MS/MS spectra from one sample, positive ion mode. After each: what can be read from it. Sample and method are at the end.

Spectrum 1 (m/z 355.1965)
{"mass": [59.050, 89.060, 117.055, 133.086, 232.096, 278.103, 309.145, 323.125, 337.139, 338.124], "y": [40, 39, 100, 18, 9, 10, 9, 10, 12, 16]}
Ion formula C15H31O9+; adduct and structure open. This ion alone may not settle the call. Confidence 0.94. Eluted at 4.4 min.
Peaks: 117.055 C5H9O3+; 89.060 C4H9O2+; 59.050 C3H7O+

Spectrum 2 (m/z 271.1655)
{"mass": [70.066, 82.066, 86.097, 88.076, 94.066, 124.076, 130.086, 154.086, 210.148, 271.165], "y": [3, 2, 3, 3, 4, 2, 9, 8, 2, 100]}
Ion formula probably C13H23N2O4+. Confidence 0.52. Eluted at 3.7 min.
Peaks: 271.165 C13H23N2O4+ (precursor); 154.086 C8H12NO2+; 130.086 C6H12NO2+; 124.076 C7H10NO+; 94.066 C6H8N+; 88.076 C4H10NO+; 86.097 C5H12N+; 82.066 C5H8N+; 70.066 C4H8N+

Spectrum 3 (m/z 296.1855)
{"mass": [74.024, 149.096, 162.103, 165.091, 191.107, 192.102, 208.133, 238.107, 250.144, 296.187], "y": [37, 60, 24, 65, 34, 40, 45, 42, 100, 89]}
Ion formula C16H26NO4+; adduct and structure open. Confidence 1.00. Eluted at 3.6 min.
Peaks: 296.187 C16H26NO4+ (precursor); 250.144 C14H20NO3+; 238.107 C12H16NO4+; 208.133 C12H18NO2+; 192.102 C11H14NO2+; 191.107 C12H15O2+; 165.091 C10H13O2+; 149.096 C10H13O+; 74.024 C2H4NO2+

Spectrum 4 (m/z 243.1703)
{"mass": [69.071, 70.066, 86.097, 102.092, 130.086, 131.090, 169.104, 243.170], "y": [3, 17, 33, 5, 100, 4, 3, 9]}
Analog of H-Ile-Pro-OH (CCC(C)C(N)C(=O)N1CCCC1C(=O)O); mass difference +14.0157, +CH2. Ion C12H23N2O3+, neutral C12H22N2O3. Likely change: one more CH2 (methylated form or homolog). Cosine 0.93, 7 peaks. Eluted at 3.6 min.
Peaks: 243.170 C12H23N2O3+ (precursor); 130.086 C6H12NO2+; 86.097 C5H12N+; 70.066 C4H8N+; 69.071 C5H9+

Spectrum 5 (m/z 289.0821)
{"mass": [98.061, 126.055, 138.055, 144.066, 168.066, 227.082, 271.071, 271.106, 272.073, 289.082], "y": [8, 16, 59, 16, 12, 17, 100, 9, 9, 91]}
Ion formula C14H13N2O5+; adduct and structure open. Confidence 0.99. Eluted at 3.4 min.
Peaks: 289.082 C14H13N2O5+ (precursor); 271.071 C14H11N2O4+; 227.082 C13H11N2O2+; 168.066 C8H10NO3+; 138.055 C7H8NO2+; 126.055 C6H8NO2+; 98.061 C5H8NO+

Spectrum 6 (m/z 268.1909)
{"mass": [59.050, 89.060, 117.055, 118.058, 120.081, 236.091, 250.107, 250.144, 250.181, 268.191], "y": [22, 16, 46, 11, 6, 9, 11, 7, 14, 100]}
Ion formula C15H26NO3+; adduct and structure open. Confidence 1.00. Eluted at 3.9 min.
Peaks: 268.191 C15H26NO3+ (precursor); 250.181 C15H24NO2+; 120.081 C8H10N+; 117.055 C5H9O3+; 59.050 C3H7O+

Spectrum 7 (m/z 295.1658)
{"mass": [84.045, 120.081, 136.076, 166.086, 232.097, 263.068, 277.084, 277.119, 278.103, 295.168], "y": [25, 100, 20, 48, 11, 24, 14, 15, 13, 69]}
Ion formula C15H23N2O4+; adduct and structure open. Class: Carboxylic acids and derivatives. Confidence 0.96. Eluted at 3.5 min.
Peaks: 295.168 C15H23N2O4+ (precursor); 232.097 C13H14NO3+; 166.086 C9H12NO2+; 136.076 C8H10NO+; 120.081 C8H10N+; 84.045 C4H6NO+

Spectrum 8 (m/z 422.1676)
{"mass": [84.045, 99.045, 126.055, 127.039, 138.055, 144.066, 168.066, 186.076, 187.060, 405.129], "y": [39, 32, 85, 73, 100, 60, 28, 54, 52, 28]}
Ion formula C17H28NO11+; adduct and structure open. Class: Organooxygen compounds. Confidence 1.00. Eluted at 2.9 min.
Peaks: 187.060 C8H11O5+; 186.076 C8H12NO4+; 168.066 C8H10NO3+; 144.066 C6H10NO3+; 138.055 C7H8NO2+; 127.039 C6H7O3+; 126.055 C6H8NO2+; 99.045 C5H7O2+; 84.045 C4H6NO+

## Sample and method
Source given for the study: environmental samples
Study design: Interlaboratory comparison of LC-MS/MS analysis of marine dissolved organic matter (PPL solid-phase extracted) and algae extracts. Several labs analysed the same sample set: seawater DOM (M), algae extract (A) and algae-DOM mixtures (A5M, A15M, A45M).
Extract: PPL solid-phase extraction
Method: laboratory 12
Material: algae extract 15% in marine DOM
Dataset: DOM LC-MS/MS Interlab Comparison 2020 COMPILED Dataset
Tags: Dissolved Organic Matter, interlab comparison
